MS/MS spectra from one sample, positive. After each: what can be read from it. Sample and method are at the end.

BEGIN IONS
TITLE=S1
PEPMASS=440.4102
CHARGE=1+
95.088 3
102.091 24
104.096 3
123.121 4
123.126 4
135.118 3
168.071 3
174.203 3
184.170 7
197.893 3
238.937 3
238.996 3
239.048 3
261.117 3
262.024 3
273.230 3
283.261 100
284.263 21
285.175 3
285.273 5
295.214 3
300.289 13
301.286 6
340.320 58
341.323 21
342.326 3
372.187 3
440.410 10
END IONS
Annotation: Likely formula C27H53NO3 ([M+H]+, ion C27H54NO3+). Confidence 0.94. tR 359 s.
Structure candidates for C27H53NO3 [M+H]+, most likely first: 21% CCCCCCCCCCCCCCCC(=O)OCCN1C(C)(C)CC(O)CC1(C)C (in silico); 79% not listed
Peak assignments: 102.091 = C5H12NO+; 184.170 = C11H22NO+; 283.261 = C18H35O2+; 300.289 = C18H38NO2+; 340.320 = C21H42NO2+; 440.410 = C27H54NO3+ precursor

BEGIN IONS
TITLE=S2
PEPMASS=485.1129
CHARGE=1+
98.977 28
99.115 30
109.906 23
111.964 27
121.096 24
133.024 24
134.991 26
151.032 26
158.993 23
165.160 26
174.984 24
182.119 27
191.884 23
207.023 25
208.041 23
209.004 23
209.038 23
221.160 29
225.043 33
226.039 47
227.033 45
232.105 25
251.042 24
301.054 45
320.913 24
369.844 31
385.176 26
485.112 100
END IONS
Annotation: Ion formula C23H21F3N2NaO3S+; adduct and structure open. This ion alone may not settle the call. Confidence 0.90. tR 402 s.
Peak assignments: 99.115 = C7H15+; 121.096 = C4H13N2O2+; 158.993 = C3H5F2O3S+; 485.112 = C23H21F3N2NaO3S+ precursor

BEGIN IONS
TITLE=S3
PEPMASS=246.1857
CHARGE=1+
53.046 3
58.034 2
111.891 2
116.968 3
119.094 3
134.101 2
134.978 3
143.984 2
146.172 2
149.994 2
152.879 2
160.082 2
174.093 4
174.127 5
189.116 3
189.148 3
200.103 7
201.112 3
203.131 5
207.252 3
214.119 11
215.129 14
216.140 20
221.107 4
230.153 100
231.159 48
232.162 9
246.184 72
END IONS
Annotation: Likely formula C16H23NO ([M+H]+, ion C16H24NO+). Confidence 0.91. tR 388 s.
Structure candidates for C16H23NO [M+H]+, most likely first: 33% 5,7-ditert-butyl-2-methyl-1,3-benzoxazole, Cc1nc2cc(C(C)(C)C)cc(C(C)(C)C)c2o1; 4% 6,8-ditert-butyl-2H-pyrano[2,3-c]pyridine, CC(C)(C)c1cc2c(c(C(C)(C)C)n1)OCC=C2; 63% not listed
Peak assignments: 174.127 = C12H16N+ (loss of C4H8O); 216.140 = C14H18NO+ (loss of C2H6); 230.153 = C15H20NO+ (loss of CH4); 246.184 = C16H24NO+ precursor

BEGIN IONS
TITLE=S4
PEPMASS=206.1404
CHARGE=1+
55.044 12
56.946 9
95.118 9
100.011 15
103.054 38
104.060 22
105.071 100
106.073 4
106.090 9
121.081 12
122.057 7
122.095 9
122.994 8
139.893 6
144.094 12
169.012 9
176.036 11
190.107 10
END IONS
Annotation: [M+H]+ of C10H15N5: Phenformin, N=C(N)N=C(N)NCCc1ccccc1. Confidence 1.00. tR 152 s.
Structure candidates for C10H15N5 [M+H]+, most likely first: 100% Phenformin, N=C(N)N=C(N)NCCc1ccccc1; 0% not listed
Peak assignments: 122.095 = C8H12N+ from *NCCc1ccccc1; 190.107 = C9H12N5+ (loss of CH4)

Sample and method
Mass spectrometer: maXis
Extract: methanol
Dose: 10 µM
Run type: standard
Dataset: NIH Pharmacologically Active Library
Repository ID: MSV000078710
